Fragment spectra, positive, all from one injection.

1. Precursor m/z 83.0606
strong (>30%): 83.0607 [precursor]
medium (5-30%): 74.0968 59.0497 56.0500 [C3H6N+ loss of HCN]
weak (<5%): 79.9966 79.0166
Interpretation: C4H7N2+; most likely C4H6N2 as [M+H]+. No structure assigned. Class: Azoles. (p = 0.93). Retention time: 191 s.
Possible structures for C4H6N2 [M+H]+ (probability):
  Fomepizole, Cc1cn[nH]c1 (39%)
  1-Methylimidazole, Cn1ccnc1 (8%)
  4-methylimidazole, Cc1cnc[nH]1 (6%)
  not listed (47%)

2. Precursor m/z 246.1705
strong (>30%): 197.1182 [C11H17O3+ loss of CH7NO] 179.1072 [C11H15O2+ loss of CH9NO2] 127.1123 [C8H15O+ loss of C4H9NO3] 109.1016 [C8H13+ loss of C4H11NO4]
medium (5-30%): 211.1336 [C12H19O3+ loss of H2O + NH3] 198.1215 180.1107 173.1179 [C9H17O3+ loss of C3H7NO] 161.0964 [C11H13O+ loss of CH11NO3] 155.1070 [C9H15O2+ loss of C3H9NO2] 151.1121 [C10H15O+ loss of C2H9NO3] 137.0968 [C9H13O+ loss of C3H11NO3] 128.1156 124.0875 123.1173 [C9H15+ loss of C3H9NO4] 119.0860 [C9H11+ loss of C3H13NO4] 110.1049 95.0493 [C6H7O+ loss of C6H17NO3]
weak (<5%): 229.1439 [C12H21O4+ loss of NH3] 212.1367 133.1018 [C10H13+ loss of C2H11NO4]
Interpretation: Ion formula C12H24NO4+; adduct and structure open. Class: Keto acids and derivatives. (p = 1.00). Retention time: 197 s.

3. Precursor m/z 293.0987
strong (>30%): 160.0608 [C6H10NO4+ (*CCN(CC(=O)O)CC(=O)O)] 132.0662 [C5H10NO3+ loss of C5H7NO5]
medium (5-30%): 293.0985 [precursor] 276.1753 161.0640 114.0555 [C5H8NO2+ loss of C5H9NO6] 88.0395 [C3H6NO2+] 86.0603 [C4H8NO+] 84.0811 58.0657
weak (<5%): 133.0695
Interpretation: Neutral formula C10H16N2O8 ([M+H]+); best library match EDTA, SMILES O=C(O)CN(CCN(CC(=O)O)CC(=O)O)CC(=O)O. Belongs to Carboxylic acids and derivatives. Retention time: 202 s.

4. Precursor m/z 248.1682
strong (>30%): 231.1418 [C12H23O2S+ loss of NH3] 153.1279 [C10H17O+ loss of C2H9NOS] 143.9974 135.1175 [C10H15+ loss of C2H11NO2S] 84.9600
medium (5-30%): 232.1455 171.1384 [C10H19O2+ loss of C2H7NS] 167.0133 154.1310 143.0894 [C8H15S+ loss of C4H11NO2] 136.1211 125.9868 124.0875 111.1173 [C8H15+ loss of C4H11NO2S] 111.0809 [C7H11O+ loss of C5H15NOS] 107.0859 [C8H11+ loss of C4H15NO2S] 102.9705 97.0651 [C6H9O+ loss of C6H17NOS] 95.0857 [C7H11+ loss of C5H15NO2S] 93.0702 [C7H9+ loss of C5H17NO2S] 81.0702 [C6H9+ loss of C6H17NO2S] 69.0704 [C5H9+ loss of C7H17NO2S] 61.0112 [C2H5S+ loss of C10H21NO2]
Interpretation: Ion formula C12H26NO2S+; adduct and structure open. (p = 0.98). Retention time: 208 s.

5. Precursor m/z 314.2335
strong (>30%): 314.2332 [precursor] 85.0287 [C4H5O2+]
medium (5-30%): 255.1594 [C14H23O4+ loss of C3H9N] 153.1279 [C10H17O+ loss of C7H15NO3] 69.0703 [C5H9+] 60.0813 [C3H10N+]
weak (<5%): 111.1173 [C8H15+] 109.1017 [C8H13+] 81.0702 [C6H9+]
Interpretation: [M+H]+ of CAR 10:1, C17H31NO4 (rule-based lipid annotation). Retention time: 209 s.

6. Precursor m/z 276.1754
strong (>30%): 276.1752 [precursor] 233.1329 [C18H17+ loss of C2H5N] 231.1174 [C18H15+ loss of C2H7N] 205.1020 [C16H13+ loss of C4H9N] 191.0863 [C15H11+ loss of C5H11N] 117.0703 [C9H9+ loss of C11H13N] 105.0703 [C8H9+ loss of C12H13N] 91.0544 [C7H7+ loss of C13H15N] 84.0810 [C5H10N+ loss of C15H12] 58.0657 [C3H8N+]
medium (5-30%): 236.1624 218.1095 [C17H14+•] 216.0940 [C17H12+•] 204.0944 179.0862 [C14H11+ loss of C6H11N] 178.0783 170.9583 155.0860 [C12H11+ loss of C8H11N] 152.9475 129.0704 [C10H9+ loss of C10H13N] 115.0546 [C9H7+ loss of C11H15N] 90.9768
weak (<5%): 193.1022 [C15H13+ loss of C5H9N]
Interpretation: C20H22N+; most likely C20H21N as [M+H]+. No structure assigned. Class: Dibenzocycloheptenes. (p = 0.79). Retention time: 217 s.

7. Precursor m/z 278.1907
strong (>30%): 278.1908 [precursor] 233.1329 [C18H17+ loss of C2H7N] 105.0702 [C8H9+ loss of C12H15N] 91.0544 [C7H7+ benzyl/tropylium]
medium (5-30%): 234.1362 218.1094 [C17H14+•] 205.1020 [C16H13+ (*C=C1c2ccccc2CCc2ccccc21)] 191.0862 [C15H11+ loss of C5H13N] 155.0859 [C12H11+ loss of C8H13N] 117.0703 [C9H9+ loss of C11H15N] 84.0810 [C5H10N+ loss of C15H14]
weak (<5%): 204.0942 192.0889 179.0864 [C14H11+ loss of C6H13N] 178.0783 129.0704 [C10H9+ loss of C10H15N] 118.0736 106.0735 92.0577 58.0657 [C3H8N+ dimethyliminium]
Interpretation: C20H23N, seen as [M+H]+. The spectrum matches Amitriptyline, c1cccc2c1CCc1ccccc1C2=CCCN(C)C (MSI level 2). Retention time: 219 s.

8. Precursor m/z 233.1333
strong (>30%): 233.1329 [precursor] 91.0544 [C7H7+ loss of C11H10]
medium (5-30%): 218.1095 [C17H14+•] 205.1021 [C16H13+ loss of C2H4] 191.0863 [C15H11+ loss of C3H6] 155.0860 [C12H11+ loss of C6H6] 117.0703 [C9H9+ loss of C9H8] 105.0702 [C8H9+ loss of C10H8]
weak (<5%): 219.1128 206.1053 204.0944 203.0865 [C16H11+ loss of C2H6] 178.0782 129.0704 [C10H9+ loss of C8H8] 106.0735 92.0577
Interpretation: Ion formula C18H17+; adduct and structure open. (p = 1.00). Retention time: 219 s.

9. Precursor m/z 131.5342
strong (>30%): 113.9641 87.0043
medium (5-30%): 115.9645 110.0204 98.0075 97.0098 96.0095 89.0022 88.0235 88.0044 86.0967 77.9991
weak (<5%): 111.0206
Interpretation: No confident match or formula. Retention time: 220 s.

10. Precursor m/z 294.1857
strong (>30%): 233.1330 [C18H17+ loss of C2H7NO] 117.0703 [C9H9+ loss of C11H15NO] 105.0702 [C8H9+ loss of C12H15NO] 91.0544 [C7H7+]
medium (5-30%): 294.1859 [precursor] 234.1363 218.1095 [C17H14+•] 205.1021 [C16H13+ loss of C4H11NO] 191.0863 [C15H11+ loss of C5H13NO] 155.0860 [C12H11+ loss of C8H13NO] 118.0736 92.0577
weak (<5%): 178.0783 106.0736
Interpretation: Ion formula C20H24NO+; adduct and structure open. Class: Dibenzocycloheptenes. (p = 1.00). Retention time: 227 s.

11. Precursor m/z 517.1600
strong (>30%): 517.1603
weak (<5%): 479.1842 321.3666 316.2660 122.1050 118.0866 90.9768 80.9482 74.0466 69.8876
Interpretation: Unknown. Retention time: 230 s.

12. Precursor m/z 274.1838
strong (>30%): 179.1437 [C12H19O+ loss of C2H9NOS] 161.1328 [C12H17+ loss of C2H11NO2S] 137.1332 [C10H17+ loss of C4H11NO2S] 95.0858 [C7H11+ loss of C7H17NO2S] 81.0702 [C6H9+ loss of C8H19NO2S]
medium (5-30%): 257.1576 [C14H25O2S+ loss of NH3] 210.9513 197.1546 [C12H21O2+ loss of C2H7NS] 185.0717 170.9582 162.1360 138.1366 135.1175 [C10H15+ loss of C4H13NO2S] 133.1019 [C10H13+ loss of C4H15NO2S] 123.0811 [C8H11O+ loss of C6H17NOS] 121.1018 [C9H13+ loss of C5H15NO2S] 119.0861 [C9H11+ loss of C5H17NO2S] 105.0702 [C8H9+ loss of C6H19NO2S] 83.0858 [C6H11+ loss of C8H17NO2S] 69.0702 [C5H9+] 67.0547 [C5H7+]
weak (<5%): 200.2021 [C12H26NO+ loss of C2H2OS] 180.1472 97.1015 [C7H13+ loss of C7H15NO2S] 96.0892 93.0702 [C7H9+ loss of C7H19NO2S] 91.0545 [C7H7+ loss of C7H21NO2S] 55.0548 [C4H7+]
Interpretation: Ion formula C14H28NO2S+; adduct and structure open. (p = 0.96). Retention time: 231 s.

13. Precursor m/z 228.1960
strong (>30%): 175.1487 [C13H19+ loss of 2 H2O + NH3] 163.9652 134.9628 116.9521 109.1016 [C8H13+ loss of C5H13NO2] 97.1014 [C7H13+ loss of C6H13NO2] 95.0857 [C7H11+ loss of C6H15NO2] 83.0858 [C6H11+ loss of C7H15NO2] 81.0701 [C6H9+ loss of C7H17NO2]
medium (5-30%): 228.1961 [precursor] 193.1596 [C13H21O+ loss of H2O + NH3] 186.9816 186.9572 181.9760 181.9514 165.9628 163.9405 151.1486 [C11H19+ loss of C2H7NO2] 147.1174 [C11H15+ loss of C2H11NO2] 146.9619 145.9552 141.9839 133.1018 [C10H13+ loss of C3H13NO2] 128.9514 119.9756 119.0860 [C9H11+ loss of C4H15NO2] 118.9678 117.9599 111.0808 [C7H11O+ loss of C6H15NO] 105.9351 97.0650 [C6H9O+ loss of C7H17NO] 93.0701 [C7H9+ loss of C6H17NO2] 72.0448 [C3H6NO+ loss of C10H20O] 69.0703 [C5H9+ loss of C8H17NO2] 67.0547 [C5H7+ loss of C8H19NO2] 55.0548 [C4H7+ loss of C9H19NO2]
Interpretation: Ion formula C13H26NO2+; adduct and structure open. (p = 0.99). Retention time: 237 s.

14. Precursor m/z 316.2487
strong (>30%): 316.2487 [precursor] 85.0286 [C4H5O2+]
medium (5-30%): 257.1751 [C14H25O4+ loss of C3H9N] 86.0319 60.0813 [C3H10N+]
weak (<5%): 155.1434 [C10H19O+ loss of C7H15NO3]
Interpretation: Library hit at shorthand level: CAR 10:0 | C17H33NO4 | [M+H]+. Branching and the place of the chain on the backbone are not determined. Retention time: 239 s.

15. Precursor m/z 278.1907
strong (>30%): 278.1907 [precursor] 233.1328 [C18H17+ loss of C2H7N] 117.0702 [C9H9+ loss of C11H15N] 105.0701 [C8H9+ loss of C12H15N] 91.0543 [C7H7+ benzyl/tropylium]
medium (5-30%): 234.1361 218.1093 [C17H14+•] 205.1019 [C16H13+ (*C=C1c2ccccc2CCc2ccccc21)] 191.0862 [C15H11+ loss of C5H13N] 155.0858 [C12H11+ loss of C8H13N] 84.0810 [C5H10N+ loss of C15H14]
weak (<5%): 192.0889 179.0863 [C14H11+ loss of C6H13N] 178.0782 129.0703 [C10H9+ loss of C10H15N] 118.0735 106.0735 92.0577 58.0656 [C3H8N+ dimethyliminium]
Interpretation: [M+H]+ of Amitriptyline (C20H23N); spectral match. C(C=C1c2ccccc2CCc2ccccc21)CN(C)C. Retention time: 241 s.

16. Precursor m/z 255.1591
strong (>30%): 195.1388 [C12H19O2+ loss of C2H4O2]
medium (5-30%): 255.1595 [precursor] 237.1489 [C14H21O3+ loss of H2O] 196.1422 193.1593 [C13H21O+ loss of CH2O3] 191.1438 [C13H19O+ loss of CH2O2 + H2O] 167.1436 [C11H19O+ loss of C3H4O3] 151.1485 [C11H19+ loss of C3H4O4] 149.1329 [C11H17+ loss of C3H6O4] 139.0759 [C8H11O2+ loss of C6H12O2] 137.0967 [C9H13O+ loss of C5H10O3] 135.0810 [C9H11O+ loss of C5H12O3] 109.1015 [C8H13+ loss of C6H10O4] 95.0857 [C7H11+ loss of C7H12O4] 57.0704 [C4H9+ loss of C10H14O4]
Interpretation: Ion formula C14H23O4+; adduct and structure open. (p = 0.99). Retention time: 247 s.

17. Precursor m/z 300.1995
strong (>30%): 283.1730 [C16H27O2S+ loss of NH3] 163.1484 [C12H19+ loss of C4H11NO2S] 107.0858 [C8H11+ loss of C8H19NO2S] 93.0701 [C7H9+]
medium (5-30%): 284.1763 223.1696 [C14H23O2+ loss of C2H7NS] 205.1593 [C14H21O+ loss of C2H9NOS] 187.1488 [C14H19+ loss of C2H11NO2S] 177.1644 [C13H21+ loss of C3H9NO2S] 164.1519 161.1328 [C12H17+ loss of C4H13NO2S] 153.0914 [C9H13O2+ loss of C7H17NS] 149.0965 [C10H13O+ loss of C6H17NOS] 139.0760 [C8H11O2+ loss of C8H19NS] 135.1173 [C10H15+ loss of C6H15NO2S] 135.0810 [C9H11O+ loss of C7H19NOS] 131.0861 [C10H11+ loss of C6H19NO2S] 125.0602 [C7H9O2+ loss of C9H21NS] 123.1172 [C9H15+ loss of C7H15NO2S] 121.1016 [C9H13+ loss of C7H17NO2S] 121.0652 [C8H9O+ loss of C8H21NOS] 119.0860 [C9H11+ loss of C7H19NO2S] 109.1015 [C8H13+ loss of C8H17NO2S] 105.0702 [C8H9+ loss of C8H21NO2S] 95.0857 [C7H11+] 91.0544 [C7H7+] 85.1014 [C6H13+] 83.0858 [C6H11+] 83.0494 [C5H7O+] 81.0702 [C6H9+] 79.0545 [C6H7+] 69.0703 [C5H9+] 67.0546 [C5H7+] 55.0548 [C4H7+]
weak (<5%): 145.1017 [C11H13+ loss of C5H17NO2S] 57.0704 [C4H9+]
Interpretation: Ion formula C16H30NO2S+; adduct and structure open. (p = 0.93). Retention time: 248 s.

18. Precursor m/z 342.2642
strong (>30%): 342.2642 [precursor] 85.0286 [C4H5O2+]
medium (5-30%): 283.1907 [C16H27O4+ loss of C3H9N] 240.2323 [C15H30NO+ loss of C4H6O3] 112.0999 60.0813 [C3H10N+]
weak (<5%): 256.8824 163.1484 [C12H19+ loss of C7H17NO4] 86.0319
Interpretation: acylcarnitine; CAR 12:1; C19H35NO4; [M+H]+. Retention time: 256 s.

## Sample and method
Organism or sample type: Mus musculus
Mass spectrometer: Q Exactive
Preparation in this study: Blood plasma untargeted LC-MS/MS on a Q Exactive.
Time: 10 weeks
Material: blood plasma
Dataset: 2017 Mouse intermittent hypoxia (IH) - Blood plasma
Accession: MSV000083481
